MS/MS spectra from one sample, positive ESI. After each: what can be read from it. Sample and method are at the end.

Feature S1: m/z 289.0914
71.052;22  81.034;65(C5H5O+)  85.030;104  97.029;100(C5H5O2+)  98.037;21  99.043;132(C5H7O2+)  109.028;381(C6H5O2+)  110.035;21  111.042;41  123.044;38  124.043;25  127.039;999(C6H7O3+)  128.043;38  145.049;22  151.044;24  163.040;21  181.049;27
Identity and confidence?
Composition C12H17O8+; not identified further. Confidence 1.00. Elutes at 19 s.

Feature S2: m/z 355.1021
117.033;32(C8H5O+)  135.044;139(C8H7O2+)  145.029;68(C9H5O2+)  146.032;24  163.038;999(C9H7O3+)  164.042;101
Identity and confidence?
[M+H]+ of Chlorogenic Acid (C16H18O9); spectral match. O=C(C=Cc1ccc(O)c(O)c1)OC1CC(O)(C(=O)O)CC(O)C1O The spectrum does not separate it from Cryptochlorogenic acid (O=C(C=Cc1ccc(O)c(O)c1)OC1C(O)CC(O)(C(=O)O)CC1O). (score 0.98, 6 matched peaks). Elutes at 126 s.

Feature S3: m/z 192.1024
106.065;57(C7H8N+ loss of C4H6O2)  107.048;58(C7H7O+ loss of C4H7NO)  107.071;84  108.080;177(C7H10N+ loss of C4H4O2)  134.060;312(C8H8NO+ loss of C3H6O)  135.044;140(C8H7O2+ loss of C3H7N)  149.081;265  150.091;448(C9H12NO+ loss of C2H2O)  151.096;54  174.089;48  192.101;999(C11H14NO2+ precursor)
Annotation?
Composition C11H14NO2+; not identified further. Confidence 1.00. Elutes at 163 s.

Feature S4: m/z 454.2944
95.088;31  239.240;46  282.282;214  313.274;999(C19H37O3+)  314.275;225  315.281;32
Identity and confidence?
lysophosphatidylethanolamine; LPE 16:0; C21H44NO7P; [M+H]+. The spectrum gives chain length, not branching or attachment site. Elutes at 419 s.

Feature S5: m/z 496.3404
86.096;24  104.106;125(C5H14NO+)  124.999;55(C2H6O4P+)  184.073;999(C5H15NO4P+)  185.077;29  258.119;28  313.274;32  314.272;25  478.331;44  496.339;182(C24H51NO7P+ precursor)
What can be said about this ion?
lysophosphatidylcholine; LPC 16:0; C24H50NO7P; [M+H]+. Elutes at 423 s.

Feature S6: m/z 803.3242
83.050;246(C5H7O+)  249.111;43(C14H17O4+)  291.122;999(C16H19O5+)  292.128;170  313.104;387(C16H18NaO5+)  314.110;58  331.115;76  413.158;583  414.157;156(C28H23NaO2+•)  419.185;62(C26H27O5+)  659.601;54
What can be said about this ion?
Composition C42H52NaO14+; not identified further. Confidence 0.91. Elutes at 456 s.

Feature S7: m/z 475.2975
251.046;910(C12H12O4P+)  252.053;133(C12H13O4P+•)  307.110;999(C16H20O4P+)  308.111;260  309.114;43  363.172;963(C20H28O4P+)  364.172;203  419.237;69
Identity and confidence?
Likely formula C28H43O4P ([M+H]+, ion C28H44O4P+). Confidence 0.90. Elutes at 505 s.
Possible structures for C28H43O4P [M+H]+ (probability): bis(2,4-ditert-butylphenyl) hydrogen phosphate, CC(C)(C)c1ccc(OP(=O)(O)Oc2ccc(C(C)(C)C)cc2C(C)(C)C)c(C(C)(C)C)c1 (0.30); bis(2,6-ditert-butylphenyl) hydrogen phosphate, CC(C)(C)c1cccc(C(C)(C)C)c1OP(=O)(O)Oc1c(C(C)(C)C)cccc1C(C)(C)C (0.07); CC(C)(C)CC(C)(C)c1ccc(OP(=O)(O)Oc2ccc(C(C)(C)CC(C)(C)C)cc2)cc1 (0.04); bis(3,5-ditert-butylphenyl) hydrogen phosphate, CC(C)(C)c1cc(OP(=O)(O)Oc2cc(C(C)(C)C)cc(C(C)(C)C)c2)cc(C(C)(C)C)c1 (0.03); something else (0.56)

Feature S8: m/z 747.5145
95.087;22  109.100;30  123.117;29(C9H15+)  137.130;21  148.998;149  239.237;70(C16H31O+)  263.236;49(C18H31O+)  313.272;75  337.273;52(C21H37O3+)  338.276;23  573.487;31  574.490;23  575.504;999(C37H67O4+)  576.509;437  577.507;91  619.470;27  621.486;47  622.495;28  744.464;41  745.508;260
What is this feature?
Level 3: related to PG 34:1, with -H2 (-2.0157 Da). 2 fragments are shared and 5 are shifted. That gives C40H75O10P ([M+H]+). The scaffold is a hypothesis. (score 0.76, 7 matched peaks). Elutes at 539 s.

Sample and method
Source given for the study: food metagenome
Acquired on: maXis
Material: food
Method: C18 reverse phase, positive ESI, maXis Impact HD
Project: GFOP - Food - Plate1-26;28
